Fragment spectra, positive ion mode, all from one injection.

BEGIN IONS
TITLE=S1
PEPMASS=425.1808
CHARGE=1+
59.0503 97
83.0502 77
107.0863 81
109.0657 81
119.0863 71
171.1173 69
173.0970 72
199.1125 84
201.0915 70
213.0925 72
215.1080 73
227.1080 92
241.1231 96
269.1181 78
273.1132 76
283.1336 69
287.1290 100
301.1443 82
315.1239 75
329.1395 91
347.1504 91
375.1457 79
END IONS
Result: The ion is C21H29O9+. Observed at 6.8 min.
Annotated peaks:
m/z 59.0503 C3H7O+
m/z 83.0502 C5H7O+
m/z 107.0863 C8H11+
m/z 109.0657 C7H9O+
m/z 119.0863 C9H11+
m/z 171.1173 C13H15+
m/z 173.0970 C12H13O+
m/z 199.1125 C14H15O+
m/z 201.0915 C13H13O2+
m/z 213.0925 C14H13O2+
m/z 215.1080 C14H15O2+
m/z 227.1080 C15H15O2+ loss of C6H14O7
m/z 241.1231 C16H17O2+ loss of C5H12O7
m/z 273.1132 C16H17O4+ loss of C5H12O5
m/z 287.1290 C17H19O4+ loss of C4H10O5
m/z 347.1504 C19H23O6+ loss of C2H6O3
m/z 375.1457 C20H23O7+ loss of CH6O2

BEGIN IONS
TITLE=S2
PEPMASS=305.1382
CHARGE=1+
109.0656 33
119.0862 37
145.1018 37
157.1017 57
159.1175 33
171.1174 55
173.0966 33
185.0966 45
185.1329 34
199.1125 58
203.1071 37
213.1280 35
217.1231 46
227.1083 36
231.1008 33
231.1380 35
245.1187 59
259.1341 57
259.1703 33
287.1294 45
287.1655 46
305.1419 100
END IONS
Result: The ion is C17H21O5+. Observed at 6.9 min.
Annotated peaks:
m/z 109.0656 C7H9O+ loss of C10H12O4
m/z 119.0862 C9H11+ loss of C8H10O5
m/z 157.1017 C12H13+ loss of C5H8O5
m/z 159.1175 C12H15+ loss of C5H6O5
m/z 171.1174 C13H15+ loss of C4H6O5
m/z 173.0966 C12H13O+ loss of C5H8O4
m/z 185.0966 C13H13O+ loss of C4H8O4
m/z 185.1329 C14H17+ loss of C3H4O5
m/z 199.1125 C14H15O+ loss of C3H6O4
m/z 213.1280 C15H17O+ loss of C2H4O4
m/z 217.1231 C14H17O2+ loss of C3H4O3
m/z 227.1083 C15H15O2+ loss of C2H6O3
m/z 245.1187 C15H17O3+ loss of C2H4O2
m/z 259.1341 C16H19O3+ loss of CH2O2
m/z 287.1294 C17H19O4+ loss of H2O
m/z 305.1419 precursor

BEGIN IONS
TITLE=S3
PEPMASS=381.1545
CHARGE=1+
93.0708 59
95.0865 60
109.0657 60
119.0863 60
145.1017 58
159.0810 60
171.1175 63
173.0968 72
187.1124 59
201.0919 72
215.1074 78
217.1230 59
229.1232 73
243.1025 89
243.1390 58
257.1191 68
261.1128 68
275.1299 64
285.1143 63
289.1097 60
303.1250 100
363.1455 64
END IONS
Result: Ion C19H25O8+, likely [M+H]+ of C19H24O8; structure open. Observed at 6.9 min.
Annotated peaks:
m/z 93.0708 C7H9+
m/z 95.0865 C7H11+
m/z 109.0657 C7H9O+
m/z 119.0863 C9H11+
m/z 159.0810 C11H11O+
m/z 171.1175 C13H15+
m/z 173.0968 C12H13O+
m/z 187.1124 C13H15O+ loss of C6H10O7
m/z 201.0919 C13H13O2+ loss of C6H12O6
m/z 215.1074 C14H15O2+ loss of C5H10O6
m/z 217.1230 C14H17O2+ loss of C5H8O6
m/z 229.1232 C15H17O2+ loss of C4H8O6
m/z 243.1025 C15H15O3+ loss of C4H10O5
m/z 243.1390 C16H19O2+ loss of C3H6O6
m/z 257.1191 C16H17O3+ loss of C3H8O5
m/z 275.1299 C16H19O4+ loss of C3H6O4
m/z 285.1143 C17H17O4+ loss of C2H8O4
m/z 289.1097 C16H17O5+ loss of C3H8O3
m/z 303.1250 C17H19O5+ loss of C2H6O3
m/z 363.1455 C19H23O7+ loss of H2O

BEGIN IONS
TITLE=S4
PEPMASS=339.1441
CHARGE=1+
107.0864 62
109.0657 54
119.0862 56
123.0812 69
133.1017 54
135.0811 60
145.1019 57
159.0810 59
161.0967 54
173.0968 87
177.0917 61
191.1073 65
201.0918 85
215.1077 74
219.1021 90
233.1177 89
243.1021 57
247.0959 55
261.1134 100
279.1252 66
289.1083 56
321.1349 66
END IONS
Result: The ion is C17H23O7+. Observed at 6.9 min.
Annotated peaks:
m/z 107.0864 C8H11+
m/z 109.0657 C7H9O+
m/z 119.0862 C9H11+
m/z 159.0810 C11H11O+ loss of C6H12O6
m/z 161.0967 C11H13O+ loss of C6H10O6
m/z 173.0968 C12H13O+ loss of C5H10O6
m/z 177.0917 C11H13O2+ loss of C6H10O5
m/z 191.1073 C12H15O2+ loss of C5H8O5
m/z 201.0918 C13H13O2+ loss of C4H10O5
m/z 215.1077 C14H15O2+ loss of C3H8O5
m/z 261.1134 C15H17O4+ loss of C2H6O3
m/z 279.1252 C15H19O5+ loss of C2H4O2
m/z 289.1083 C16H17O5+ loss of CH6O2
m/z 321.1349 C17H21O6+ loss of H2O

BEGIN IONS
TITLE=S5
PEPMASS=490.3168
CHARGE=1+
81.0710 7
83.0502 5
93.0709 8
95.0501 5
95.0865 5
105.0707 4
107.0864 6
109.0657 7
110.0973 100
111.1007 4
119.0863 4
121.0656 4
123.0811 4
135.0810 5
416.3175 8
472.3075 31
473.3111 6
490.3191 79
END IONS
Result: The ion is C28H44NO6+. Observed at 7.0 min.
Chance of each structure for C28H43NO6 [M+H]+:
Borrelidin, CC1CC(C)CC(C)C(O)C(C#N)=CC=CCC(C2CCCC2C(=O)O)OC(=O)CC(O)C(C)C1: 0.14
not listed: 0.86
Annotated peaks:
m/z 81.0710 C6H9+
m/z 83.0502 C5H7O+
m/z 93.0709 C7H9+
m/z 95.0501 C6H7O+
m/z 95.0865 C7H11+
m/z 105.0707 C8H9+
m/z 107.0864 C8H11+
m/z 109.0657 C7H9O+
m/z 110.0973 C7H12N+
m/z 119.0863 C9H11+
m/z 121.0656 C8H9O+
m/z 490.3191 precursor

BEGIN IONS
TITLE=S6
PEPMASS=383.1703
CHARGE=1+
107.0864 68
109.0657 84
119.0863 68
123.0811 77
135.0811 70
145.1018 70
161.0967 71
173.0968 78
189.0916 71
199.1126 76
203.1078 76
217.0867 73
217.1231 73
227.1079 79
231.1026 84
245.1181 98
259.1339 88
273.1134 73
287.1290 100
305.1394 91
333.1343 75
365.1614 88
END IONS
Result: Ion C19H27O8+, likely [M+H]+ of C19H26O8; structure open. Observed at 7.1 min.
Annotated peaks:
m/z 107.0864 C8H11+
m/z 109.0657 C7H9O+
m/z 119.0863 C9H11+
m/z 161.0967 C11H13O+
m/z 173.0968 C12H13O+
m/z 189.0916 C12H13O2+ loss of C7H14O6
m/z 199.1126 C14H15O+ loss of C5H12O7
m/z 203.1078 C13H15O2+ loss of C6H12O6
m/z 217.0867 C13H13O3+ loss of C6H14O5
m/z 217.1231 C14H17O2+ loss of C5H10O6
m/z 231.1026 C14H15O3+ loss of C5H12O5
m/z 245.1181 C15H17O3+ loss of C4H10O5
m/z 259.1339 C16H19O3+ loss of C3H8O5
m/z 273.1134 C16H17O4+ loss of C3H10O4
m/z 287.1290 C17H19O4+ loss of C2H8O4
m/z 365.1614 C19H25O7+ loss of H2O

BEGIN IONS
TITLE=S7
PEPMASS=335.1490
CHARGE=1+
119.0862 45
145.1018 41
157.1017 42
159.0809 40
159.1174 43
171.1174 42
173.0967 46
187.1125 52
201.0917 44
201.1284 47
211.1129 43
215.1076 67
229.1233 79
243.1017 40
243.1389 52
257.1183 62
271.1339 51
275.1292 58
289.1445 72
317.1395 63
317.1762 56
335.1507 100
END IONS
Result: The ion is C18H23O6+. Observed at 7.2 min.
Annotated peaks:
m/z 119.0862 C9H11+
m/z 157.1017 C12H13+ loss of C6H10O6
m/z 159.0809 C11H11O+ loss of C7H12O5
m/z 159.1174 C12H15+ loss of C6H8O6
m/z 171.1174 C13H15+ loss of C5H8O6
m/z 173.0967 C12H13O+ loss of C6H10O5
m/z 187.1125 C13H15O+ loss of C5H8O5
m/z 201.0917 C13H13O2+ loss of C5H10O4
m/z 201.1284 C14H17O+ loss of C4H6O5
m/z 211.1129 C15H15O+ loss of C3H8O5
m/z 215.1076 C14H15O2+ loss of C4H8O4
m/z 229.1233 C15H17O2+ loss of C3H6O4
m/z 243.1389 C16H19O2+ loss of C2H4O4
m/z 257.1183 C16H17O3+ loss of C2H6O3
m/z 271.1339 C17H19O3+ loss of CH2O2 + H2O
m/z 275.1292 C16H19O4+ loss of C2H4O2
m/z 289.1445 C17H21O4+ loss of CH2O2
m/z 335.1507 precursor

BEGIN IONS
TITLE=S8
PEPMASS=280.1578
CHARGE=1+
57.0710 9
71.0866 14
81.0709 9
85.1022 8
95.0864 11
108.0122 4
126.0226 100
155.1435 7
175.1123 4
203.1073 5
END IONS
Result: Ion C12H26NO4S+, likely [M+H]+ of C12H25NO4S; structure open. Observed at 7.2 min.
Annotated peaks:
m/z 57.0710 C4H9+
m/z 71.0866 C5H11+
m/z 81.0709 C6H9+ loss of C6H17NO4S
m/z 85.1022 C6H13+ loss of C6H13NO4S
m/z 95.0864 C7H11+ loss of C5H15NO4S
m/z 108.0122 C2H6NO2S+ loss of C10H20O2
m/z 126.0226 C2H8NO3S+ loss of C10H18O
m/z 155.1435 C10H19O+ loss of C2H7NO3S
m/z 175.1123 C12H15O+ loss of H11NO3S

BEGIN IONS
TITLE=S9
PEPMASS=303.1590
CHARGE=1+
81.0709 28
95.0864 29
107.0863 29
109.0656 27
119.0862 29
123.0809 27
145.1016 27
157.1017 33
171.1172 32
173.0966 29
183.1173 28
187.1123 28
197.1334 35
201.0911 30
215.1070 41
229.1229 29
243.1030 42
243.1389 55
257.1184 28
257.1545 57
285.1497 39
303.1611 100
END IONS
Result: The ion is C18H23O4+. Observed at 7.3 min.
Annotated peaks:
m/z 81.0709 C6H9+
m/z 95.0864 C7H11+
m/z 107.0863 C8H11+ loss of C10H12O4
m/z 109.0656 C7H9O+ loss of C11H14O3
m/z 119.0862 C9H11+ loss of C9H12O4
m/z 157.1017 C12H13+ loss of C6H10O4
m/z 171.1172 C13H15+ loss of C5H8O4
m/z 173.0966 C12H13O+ loss of C6H10O3
m/z 183.1173 C14H15+ loss of C4H8O4
m/z 187.1123 C13H15O+ loss of C5H8O3
m/z 197.1334 C15H17+ loss of C3H6O4
m/z 243.1030 C15H15O3+ loss of C3H8O
m/z 243.1389 C16H19O2+ loss of C2H4O2
m/z 257.1184 C16H17O3+ loss of C2H6O
m/z 257.1545 C17H21O2+ loss of CH2O2
m/z 285.1497 C18H21O3+ loss of H2O
m/z 303.1611 precursor

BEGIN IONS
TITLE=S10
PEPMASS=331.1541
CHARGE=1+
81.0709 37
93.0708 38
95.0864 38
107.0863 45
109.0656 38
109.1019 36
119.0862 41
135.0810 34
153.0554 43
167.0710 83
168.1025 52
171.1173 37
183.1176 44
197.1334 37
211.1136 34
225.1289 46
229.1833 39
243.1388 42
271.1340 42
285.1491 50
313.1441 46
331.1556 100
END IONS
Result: The ion is C19H23O5+. Observed at 7.3 min.
Annotated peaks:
m/z 81.0709 C6H9+
m/z 93.0708 C7H9+
m/z 95.0864 C7H11+
m/z 107.0863 C8H11+
m/z 109.0656 C7H9O+
m/z 109.1019 C8H13+
m/z 119.0862 C9H11+
m/z 153.0554 C8H9O3+ loss of C11H14O2
m/z 167.0710 C9H11O3+ loss of C10H12O2
m/z 171.1173 C13H15+ loss of C6H8O5
m/z 183.1176 C14H15+ loss of C5H8O5
m/z 197.1334 C15H17+ loss of C4H6O5
m/z 211.1136 C15H15O+ loss of C4H8O4
m/z 225.1289 C16H17O+ loss of C3H6O4
m/z 243.1388 C16H19O2+ loss of C3H4O3
m/z 271.1340 C17H19O3+ loss of C2H4O2
m/z 331.1556 precursor

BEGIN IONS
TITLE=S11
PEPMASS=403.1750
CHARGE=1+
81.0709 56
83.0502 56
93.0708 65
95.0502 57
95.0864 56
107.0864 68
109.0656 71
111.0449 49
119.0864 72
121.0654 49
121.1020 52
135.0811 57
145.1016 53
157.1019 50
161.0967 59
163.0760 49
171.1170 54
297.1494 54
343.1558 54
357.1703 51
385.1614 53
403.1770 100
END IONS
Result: The ion is C22H27O7+. Observed at 7.3 min.
Annotated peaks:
m/z 81.0709 C6H9+
m/z 83.0502 C5H7O+
m/z 93.0708 C7H9+
m/z 95.0502 C6H7O+
m/z 95.0864 C7H11+
m/z 107.0864 C8H11+
m/z 109.0656 C7H9O+
m/z 111.0449 C6H7O2+
m/z 119.0864 C9H11+
m/z 121.0654 C8H9O+
m/z 157.1019 C12H13+
m/z 161.0967 C11H13O+
m/z 163.0760 C10H11O2+
m/z 343.1558 C20H23O5+ loss of C2H4O2
m/z 403.1770 precursor

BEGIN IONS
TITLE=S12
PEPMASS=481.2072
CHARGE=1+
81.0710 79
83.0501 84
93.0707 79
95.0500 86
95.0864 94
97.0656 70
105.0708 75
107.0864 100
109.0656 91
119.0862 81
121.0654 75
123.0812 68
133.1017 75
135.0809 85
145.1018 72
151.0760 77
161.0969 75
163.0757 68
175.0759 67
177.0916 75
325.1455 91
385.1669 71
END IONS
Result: The ion is C24H33O10+. Another ion of the same compound would help confirm this. Observed at 7.3 min.
Annotated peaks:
m/z 81.0710 C6H9+
m/z 83.0501 C5H7O+
m/z 93.0707 C7H9+
m/z 95.0500 C6H7O+
m/z 95.0864 C7H11+
m/z 97.0656 C6H9O+
m/z 105.0708 C8H9+
m/z 107.0864 C8H11+
m/z 109.0656 C7H9O+
m/z 119.0862 C9H11+
m/z 121.0654 C8H9O+
m/z 151.0760 C9H11O2+
m/z 161.0969 C11H13O+
m/z 163.0757 C10H11O2+
m/z 175.0759 C11H11O2+
m/z 177.0916 C11H13O2+
m/z 385.1669 C22H25O6+ loss of C2H8O4

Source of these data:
Source given for the study: environmental samples
Material: algae extract 5% in marine DOM
Method: laboratory 12
Extract: PPL solid-phase extraction
Dataset: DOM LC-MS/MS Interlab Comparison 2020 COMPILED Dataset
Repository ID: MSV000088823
